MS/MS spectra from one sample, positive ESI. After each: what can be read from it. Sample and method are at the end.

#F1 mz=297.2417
+++ (above 30% of base peak):
55.055 [C4H7+]	67.055 [C5H7+]	81.070 [C6H9+]	83.086 [C6H11+]	93.070 [C7H9+]	95.086 [C7H11+]	97.101 [C7H13+]	107.086 [C8H11+ (C10H22O3 lost)]	109.101 [C8H13+ (C10H20O3 lost)]	111.081 [C7H11O+ (C11H22O2 lost)]	121.101 [C9H13+ (C9H20O3 lost)]	125.096 [C8H13O+ (C10H20O2 lost)]
++ (5-30%):
69.070 [C5H9+]	79.054 [C6H7+]	119.086 [C9H11+ (C9H22O3 lost)]	133.101 [C10H13+ (C8H20O3 lost)]	135.081 [C9H11O+ (C9H22O2 lost)]	247.169
Composition C18H33O3+; not identified further. Observed at 3.4 min.

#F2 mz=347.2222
+++ (above 30% of base peak):
57.034 [C3H5O+]	67.055 [C5H7+]	69.070 [C5H9+]	79.054 [C6H7+]	81.070 [C6H9+]	91.054 [C7H7+]	93.070 [C7H9+]	95.086 [C7H11+]	97.065 [C6H9O+]	101.060 [C5H9O2+]	105.070 [C8H9+]	107.086 [C8H11+]	109.101 [C8H13+]	115.075 [C6H11O2+]	119.086 [C9H11+]	131.086 [C10H11+]	149.096 [C10H13O+ (C11H18O3 lost)]	347.223 [C21H31O4+ (precursor)]
Composition C21H31O4+; not identified further. Observed at 3.4 min.

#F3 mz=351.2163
+++ (above 30% of base peak):
115.075 [C6H11O2+]	351.215 [C20H31O5+ (precursor)]
++ (5-30%):
55.055 [C4H7+]	67.055 [C5H7+]	69.070 [C5H9+]	79.054 [C6H7+]	81.070 [C6H9+]	83.049 [C5H7O+]	91.054 [C7H7+]	93.070 [C7H9+]	95.086 [C7H11+]	97.065 [C6H9O+]	107.086 [C8H11+]	109.065 [C7H9O+]	116.079	119.086 [C9H11+]	133.101 [C10H13+]	151.112 [C10H15O+]
Composition C20H31O5+; not identified further. Observed at 3.4 min.

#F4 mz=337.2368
+++ (above 30% of base peak):
67.055 [C5H7+]	81.070 [C6H9+]	93.070 [C7H9+]	95.086 [C7H11+]	107.086 [C8H11+]	109.065 [C7H9O+]	121.101 [C9H13+]	133.101 [C10H13+]	149.096 [C10H13O+ (C10H20O3 lost)]	301.216 [C20H29O2+ (2 H2O lost)]	319.227 [C20H31O3+ (H2O lost)]	337.237 [C20H33O4+ (precursor)]
++ (5-30%):
69.070 [C5H9+]	105.070 [C8H9+]	119.086 [C9H11+]	131.086 [C10H11+]	135.081 [C9H11O+]	151.112 [C10H15O+ (C10H18O3 lost)]
Ion C20H33O4+, likely [M+H]+ of C20H32O4; structure open. Observed at 3.4 min.
Candidates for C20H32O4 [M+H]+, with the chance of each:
- 0.16 PGB1, CCCCCC(O)C=CC1=C(CCCCCCC(=O)O)C(=O)CC1
- 0.84 none of these

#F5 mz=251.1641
+++ (above 30% of base peak):
251.164 [C15H23O3+ (precursor)]
++ (5-30%):
67.055 [C5H7+ (C10H16O3 lost)]	69.070 [C5H9+ (C10H14O3 lost)]	71.086 [C5H11+ (C10H12O3 lost)]	79.054 [C6H7+ (C9H16O3 lost)]	81.070 [C6H9+ (C9H14O3 lost)]	93.070 [C7H9+ (C8H14O3 lost)]	95.086 [C7H11+ (C8H12O3 lost)]	99.080 [C6H11O+ (C9H12O2 lost)]	107.086 [C8H11+ (C7H12O3 lost)]	109.101 [C8H13+ (C7H10O3 lost)]	111.044 [C6H7O2+ (C9H16O lost)]	121.101 [C9H13+ (C6H10O3 lost)]	123.080 [C8H11O+ (C7H12O2 lost)]	135.117 [C10H15+ (C5H8O3 lost)]	177.164 [C13H21+ (C2H2O3 lost)]	205.159 [C14H21O+ (CH2O2 lost)]	223.169 [C14H23O2+ (CO lost)]
The ion is best explained as C15H23O3+. Observed at 3.4 min.

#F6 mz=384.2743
+++ (above 30% of base peak):
71.049 [C4H7O+]	79.054 [C6H7+]	81.070 [C6H9+]	91.054 [C7H7+]	93.070 [C7H9+]	95.086 [C7H11+]	105.070 [C8H9+]	107.086 [C8H11+]	113.096 [C7H13O+]	117.070 [C9H9+]	119.086 [C9H11+]	129.070 [C10H9+]	131.086 [C10H11+]	143.086 [C11H11+]	145.101 [C11H13+]	157.101 [C12H13+]	159.117 [C12H15+]	183.117 [C14H15+]
Composition C21H38NO5+; not identified further. Observed at 3.4 min.

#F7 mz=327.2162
+++ (above 30% of base peak):
81.070 [C6H9+]	137.060 [C8H9O2+ (C10H22O3 lost)]
++ (5-30%):
67.055 [C5H7+]	93.070 [C7H9+]	95.086 [C7H11+]	107.086 [C8H11+]	109.101 [C8H13+]	111.044 [C6H7O2+]	121.101 [C9H13+]	123.081 [C8H11O+]	127.075 [C7H11O2+]	133.101 [C10H13+ (C8H18O5 lost)]	161.096 [C11H13O+ (C7H18O4 lost)]	217.159 [C15H21O+ (C3H10O4 lost)]	235.169 [C15H23O2+ (C3H8O3 lost)]	265.180 [C16H25O3+ (C2H6O2 lost)]	273.185 [C18H25O2+ (3 H2O lost)]	291.195 [C18H27O3+ (2 H2O lost)]
Ion formula probably C18H31O5+. Observed at 3.5 min.

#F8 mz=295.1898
+++ (above 30% of base peak):
137.060 [C8H9O2+ (C9H18O2 lost)]
++ (5-30%):
81.070 [C6H9+]	95.086 [C7H11+]	111.044 [C6H7O2+ (C11H20O2 lost)]	135.117 [C10H15+ (C7H12O4 lost)]	147.117 [C11H15+ (C6H12O4 lost)]	161.096 [C11H13O+ (C6H14O3 lost)]	203.180 [C15H23+ (C2H4O4 lost)]	231.175 [C16H23O+ (CH2O2 + H2O lost)]	249.185 [C16H25O2+ (CH2O2 lost)]	277.180 [C17H25O3+ (H2O lost)]	295.190 [C17H27O4+ (precursor)]
+ (below 5%):
67.055	109.065 [C7H9O+ (C10H18O3 lost)]	121.101 [C9H13+ (C8H14O4 lost)]	125.060	149.096 [C10H13O+ (C7H14O3 lost)]	175.112 [C12H15O+ (C5H12O3 lost)]
Ion C17H27O4+, likely [M+H]+ of C17H26O4; structure open. Observed at 3.5 min.

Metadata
Source given for the study: environmental samples
Mass spectrometer: Q Exactive
Study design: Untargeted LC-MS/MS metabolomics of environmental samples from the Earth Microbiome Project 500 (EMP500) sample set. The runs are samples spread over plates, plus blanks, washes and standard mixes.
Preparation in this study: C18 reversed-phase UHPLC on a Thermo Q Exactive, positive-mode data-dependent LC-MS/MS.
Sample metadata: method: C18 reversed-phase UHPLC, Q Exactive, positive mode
Project: EMP 500 Metabolomics
MassIVE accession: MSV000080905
